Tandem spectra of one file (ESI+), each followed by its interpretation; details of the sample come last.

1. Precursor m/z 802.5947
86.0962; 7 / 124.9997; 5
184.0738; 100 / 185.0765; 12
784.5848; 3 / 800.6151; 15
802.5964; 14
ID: [M+H]+ of PC 36:2;O, C44H84NO9P. Retention time: 19.9 min.
Fragment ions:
- 802.5964 = C44H85NO9P+ (precursor)
- 184.0738 = C5H15NO4P+
- 124.9997 = C2H6O4P+
- 86.0962 = C5H12N+

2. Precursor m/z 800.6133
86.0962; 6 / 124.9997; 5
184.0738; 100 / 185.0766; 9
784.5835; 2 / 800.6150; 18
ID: Composition C45H87NO8P+; not identified further. Class: Glycerophospholipids. Retention time: 19.9 min.
Fragment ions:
- 800.6150 = C45H87NO8P+ (precursor)
- 184.0738 = C5H15NO4P+
- 124.9997 = C2H6O4P+
- 86.0962 = C5H12N+

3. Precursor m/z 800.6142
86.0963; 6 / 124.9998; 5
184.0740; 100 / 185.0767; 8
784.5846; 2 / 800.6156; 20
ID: Composition C45H87NO8P+; not identified further. Class: Glycerophospholipids. Retention time: 19.9 min.
Fragment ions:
- 800.6156 = C45H87NO8P+ (precursor)
- 184.0740 = C5H15NO4P+
- 124.9998 = C2H6O4P+
- 86.0963 = C5H12N+

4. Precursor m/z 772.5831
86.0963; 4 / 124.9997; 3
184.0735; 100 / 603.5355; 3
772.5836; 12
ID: Ion C43H83NO8P+, likely [M+H]+ of C43H82NO8P; structure open. Class: Glycerophospholipids. Retention time: 19.9 min.
Fragment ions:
- 772.5836 = C43H83NO8P+ (precursor)
- 184.0735 = C5H15NO4P+

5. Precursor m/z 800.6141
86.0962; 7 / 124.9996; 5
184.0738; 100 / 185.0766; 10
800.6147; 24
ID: Composition C45H87NO8P+; not identified further. Class: Glycerophospholipids. Retention time: 20.2 min.
Fragment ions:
- 800.6147 = C45H87NO8P+ (precursor)
- 184.0738 = C5H15NO4P+
- 124.9996 = C2H6O4P+
- 86.0962 = C5H12N+

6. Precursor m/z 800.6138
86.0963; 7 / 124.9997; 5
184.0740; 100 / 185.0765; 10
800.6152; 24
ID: Composition C45H87NO8P+; not identified further. Class: Glycerophospholipids. Retention time: 20.2 min.
Fragment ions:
- 800.6152 = C45H87NO8P+ (precursor)
- 184.0740 = C5H15NO4P+
- 124.9997 = C2H6O4P+
- 86.0963 = C5H12N+

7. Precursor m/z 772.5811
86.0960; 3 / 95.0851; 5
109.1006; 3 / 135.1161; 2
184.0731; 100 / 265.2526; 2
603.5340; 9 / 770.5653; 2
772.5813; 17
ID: Composition C43H83NO8P+; not identified further. Class: Glycerophospholipids. Retention time: 20.2 min.
Fragment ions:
- 772.5813 = C43H83NO8P+ (precursor)
- 603.5340 = C39H71O4+ (loss of C4H12NO4P)
- 184.0731 = C5H15NO4P+
- 95.0851 = C7H11+

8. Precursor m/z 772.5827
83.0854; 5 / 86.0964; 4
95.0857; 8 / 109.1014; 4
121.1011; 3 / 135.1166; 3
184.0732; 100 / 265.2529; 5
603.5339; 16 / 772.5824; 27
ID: Composition C43H83NO8P+; not identified further. Class: Glycerophospholipids. Retention time: 20.3 min.
Fragment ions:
- 772.5824 = C43H83NO8P+ (precursor)
- 603.5339 = C39H71O4+ (loss of C4H12NO4P)
- 265.2529 = C18H33O+
- 184.0732 = C5H15NO4P+
- 109.1014 = C8H13+
- 95.0857 = C7H11+
- 83.0854 = C6H11+

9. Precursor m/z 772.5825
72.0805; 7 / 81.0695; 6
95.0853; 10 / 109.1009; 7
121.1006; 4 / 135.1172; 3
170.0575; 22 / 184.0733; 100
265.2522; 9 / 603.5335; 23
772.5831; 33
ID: Composition C43H83NO8P+; not identified further. Class: Glycerophospholipids. Retention time: 20.3 min.
Fragment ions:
- 772.5831 = C43H83NO8P+ (precursor)
- 603.5335 = C39H71O4+ (loss of C4H12NO4P)
- 265.2522 = C18H33O+
- 184.0733 = C5H15NO4P+
- 170.0575 = C4H13NO4P+
- 121.1006 = C9H13+
- 109.1009 = C8H13+
- 95.0853 = C7H11+
- 81.0695 = C6H9+
- 72.0805 = C4H10N+

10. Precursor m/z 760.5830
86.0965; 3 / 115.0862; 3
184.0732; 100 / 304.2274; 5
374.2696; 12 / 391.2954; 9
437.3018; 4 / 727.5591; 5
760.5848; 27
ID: PC 34:1, C42H82NO8P, [M+H]+; phosphatidylcholine by its class-specific fragments. Retention time: 20.3 min.
Fragment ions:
- 760.5848 = C42H83NO8P+ (precursor)
- 391.2954 = C21H44O4P+
- 374.2696 = C23H36NO3+
- 304.2274 = C19H30NO2+
- 184.0732 = C5H15NO4P+

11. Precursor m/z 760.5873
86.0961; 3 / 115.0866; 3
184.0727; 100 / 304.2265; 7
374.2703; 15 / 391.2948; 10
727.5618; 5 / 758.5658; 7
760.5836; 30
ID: phosphatidylcholine; PC 34:1; C42H82NO8P; [M+H]+. Retention time: 20.3 min.
Fragment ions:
- 760.5836 = C42H83NO8P+ (precursor)
- 374.2703 = C23H36NO3+
- 304.2265 = C19H30NO2+
- 184.0727 = C5H15NO4P+

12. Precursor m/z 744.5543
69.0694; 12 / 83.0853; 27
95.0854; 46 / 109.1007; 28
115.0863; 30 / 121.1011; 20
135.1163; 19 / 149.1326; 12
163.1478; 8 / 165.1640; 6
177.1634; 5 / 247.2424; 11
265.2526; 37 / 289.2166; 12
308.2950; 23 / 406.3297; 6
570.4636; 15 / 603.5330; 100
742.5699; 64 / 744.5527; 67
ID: Lipid: PE 36:2 (C41H78NO8P, [M+H]+). Only the total of carbons and double bonds is known. Retention time: 20.3 min.
Fragment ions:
- 744.5527 = C41H79NO8P+ (precursor)
- 603.5330 = C39H71O4+ (loss of C2H8NO4P)
- 570.4636 = C33H65NO4P+ (loss of C8H14O4)
- 406.3297 = C25H44NO3+
- 308.2950 = C20H38NO+
- 289.2166 = C19H29O2+
- 265.2526 = C18H33O+
- 247.2424 = C18H31+
- 177.1634 = C13H21+
- 165.1640 = C12H21+
- 163.1478 = C12H19+
- 149.1326 = C11H17+
- 135.1163 = C10H15+
- 121.1011 = C9H13+
- 109.1007 = C8H13+
- 95.0854 = C7H11+
- 83.0853 = C6H11+
- 69.0694 = C5H9+

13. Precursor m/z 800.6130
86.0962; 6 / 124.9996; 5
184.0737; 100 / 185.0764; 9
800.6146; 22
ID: Composition C45H87NO8P+; not identified further. Class: Glycerophospholipids. Retention time: 20.4 min.
Fragment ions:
- 800.6146 = C45H87NO8P+ (precursor)
- 184.0737 = C5H15NO4P+
- 124.9996 = C2H6O4P+
- 86.0962 = C5H12N+

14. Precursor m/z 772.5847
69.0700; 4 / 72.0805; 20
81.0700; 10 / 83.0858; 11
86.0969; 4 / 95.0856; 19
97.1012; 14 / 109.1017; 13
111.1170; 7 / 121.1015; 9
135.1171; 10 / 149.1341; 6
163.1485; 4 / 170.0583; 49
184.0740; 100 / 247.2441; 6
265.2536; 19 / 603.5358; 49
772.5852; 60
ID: Composition C43H83NO8P+; not identified further. Class: Glycerophospholipids. Retention time: 20.5 min.
Fragment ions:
- 772.5852 = C43H83NO8P+ (precursor)
- 603.5358 = C39H71O4+ (loss of C4H12NO4P)
- 265.2536 = C18H33O+
- 184.0740 = C5H15NO4P+
- 170.0583 = C4H13NO4P+
- 163.1485 = C12H19+
- 135.1171 = C10H15+
- 121.1015 = C9H13+
- 111.1170 = C8H15+
- 109.1017 = C8H13+
- 97.1012 = C7H13+
- 95.0856 = C7H11+
- 86.0969 = C5H12N+
- 83.0858 = C6H11+
- 81.0700 = C6H9+
- 72.0805 = C4H10N+
- 69.0700 = C5H9+

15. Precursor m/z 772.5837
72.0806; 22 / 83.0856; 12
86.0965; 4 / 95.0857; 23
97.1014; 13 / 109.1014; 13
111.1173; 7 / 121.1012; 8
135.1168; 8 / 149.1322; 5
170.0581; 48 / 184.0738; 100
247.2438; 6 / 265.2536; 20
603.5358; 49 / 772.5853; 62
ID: Composition C43H83NO8P+; not identified further. Class: Glycerophospholipids. Retention time: 20.5 min.
Fragment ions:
- 772.5853 = C43H83NO8P+ (precursor)
- 603.5358 = C39H71O4+ (loss of C4H12NO4P)
- 265.2536 = C18H33O+
- 184.0738 = C5H15NO4P+
- 170.0581 = C4H13NO4P+
- 149.1322 = C11H17+
- 135.1168 = C10H15+
- 121.1012 = C9H13+
- 111.1173 = C8H15+
- 109.1014 = C8H13+
- 97.1014 = C7H13+
- 95.0857 = C7H11+
- 83.0856 = C6H11+
- 72.0806 = C4H10N+

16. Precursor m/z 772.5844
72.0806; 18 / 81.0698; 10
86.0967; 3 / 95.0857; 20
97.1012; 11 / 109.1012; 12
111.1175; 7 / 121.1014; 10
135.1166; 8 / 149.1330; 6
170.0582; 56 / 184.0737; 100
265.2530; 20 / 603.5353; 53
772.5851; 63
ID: Composition C43H83NO8P+; not identified further. Class: Glycerophospholipids. Retention time: 20.5 min.
Fragment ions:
- 772.5851 = C43H83NO8P+ (precursor)
- 603.5353 = C39H71O4+ (loss of C4H12NO4P)
- 265.2530 = C18H33O+
- 184.0737 = C5H15NO4P+
- 170.0582 = C4H13NO4P+
- 149.1330 = C11H17+
- 135.1166 = C10H15+
- 121.1014 = C9H13+
- 111.1175 = C8H15+
- 109.1012 = C8H13+
- 97.1012 = C7H13+
- 95.0857 = C7H11+
- 81.0698 = C6H9+
- 72.0806 = C4H10N+

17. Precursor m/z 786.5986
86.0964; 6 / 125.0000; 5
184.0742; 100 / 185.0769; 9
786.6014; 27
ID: Level 3: PC 36:2 | C44H84NO8P | [M+H]+. Retention time: 20.7 min.
Fragment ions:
- 786.6014 = C44H85NO8P+ (precursor)
- 184.0742 = C5H15NO4P+
- 125.0000 = C2H6O4P+
- 86.0964 = C5H12N+

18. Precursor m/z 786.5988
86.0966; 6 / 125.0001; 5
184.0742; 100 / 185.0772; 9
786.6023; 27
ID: Lipid: PC 36:2 (C44H84NO8P, [M+H]+). Only the total of carbons and double bonds is known. Retention time: 20.8 min.
Fragment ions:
- 786.6023 = C44H85NO8P+ (precursor)
- 125.0001 = C2H6O4P+
- 86.0966 = C5H12N+

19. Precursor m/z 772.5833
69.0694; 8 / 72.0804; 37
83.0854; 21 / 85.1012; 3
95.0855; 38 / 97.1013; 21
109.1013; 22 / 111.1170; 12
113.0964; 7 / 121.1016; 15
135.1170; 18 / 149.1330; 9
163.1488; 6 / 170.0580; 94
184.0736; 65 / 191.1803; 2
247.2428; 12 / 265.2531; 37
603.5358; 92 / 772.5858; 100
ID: Composition C43H83NO8P+; not identified further. Class: Glycerophospholipids. Retention time: 20.8 min.
Fragment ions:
- 772.5858 = C43H83NO8P+ (precursor)
- 603.5358 = C39H71O4+ (loss of C4H12NO4P)
- 265.2531 = C18H33O+
- 247.2428 = C18H31+
- 184.0736 = C5H15NO4P+
- 170.0580 = C4H13NO4P+
- 163.1488 = C12H19+
- 149.1330 = C11H17+
- 135.1170 = C10H15+
- 121.1016 = C9H13+
- 113.0964 = C7H13O+
- 111.1170 = C8H15+
- 109.1013 = C8H13+
- 97.1013 = C7H13+
- 95.0855 = C7H11+
- 83.0854 = C6H11+
- 72.0804 = C4H10N+
- 69.0694 = C5H9+

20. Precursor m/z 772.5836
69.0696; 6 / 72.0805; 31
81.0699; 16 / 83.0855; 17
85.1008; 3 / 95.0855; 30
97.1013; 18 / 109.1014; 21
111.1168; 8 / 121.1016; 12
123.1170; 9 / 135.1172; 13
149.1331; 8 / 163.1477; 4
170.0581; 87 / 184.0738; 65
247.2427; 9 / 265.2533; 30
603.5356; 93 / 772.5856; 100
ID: Composition C43H83NO8P+; not identified further. Class: Glycerophospholipids. Retention time: 20.8 min.
Fragment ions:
- 772.5856 = C43H83NO8P+ (precursor)
- 603.5356 = C39H71O4+ (loss of C4H12NO4P)
- 265.2533 = C18H33O+
- 247.2427 = C18H31+
- 184.0738 = C5H15NO4P+
- 170.0581 = C4H13NO4P+
- 163.1477 = C12H19+
- 149.1331 = C11H17+
- 135.1172 = C10H15+
- 123.1170 = C9H15+
- 121.1016 = C9H13+
- 111.1168 = C8H15+
- 109.1014 = C8H13+
- 97.1013 = C7H13+
- 95.0855 = C7H11+
- 83.0855 = C6H11+
- 81.0699 = C6H9+
- 72.0805 = C4H10N+
- 69.0696 = C5H9+

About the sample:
Organism or sample type: Escherichia
Mass spectrometer: impact II
Strain: Cnat-2-31
Extract: Lyophilized
Medium: agar
Study: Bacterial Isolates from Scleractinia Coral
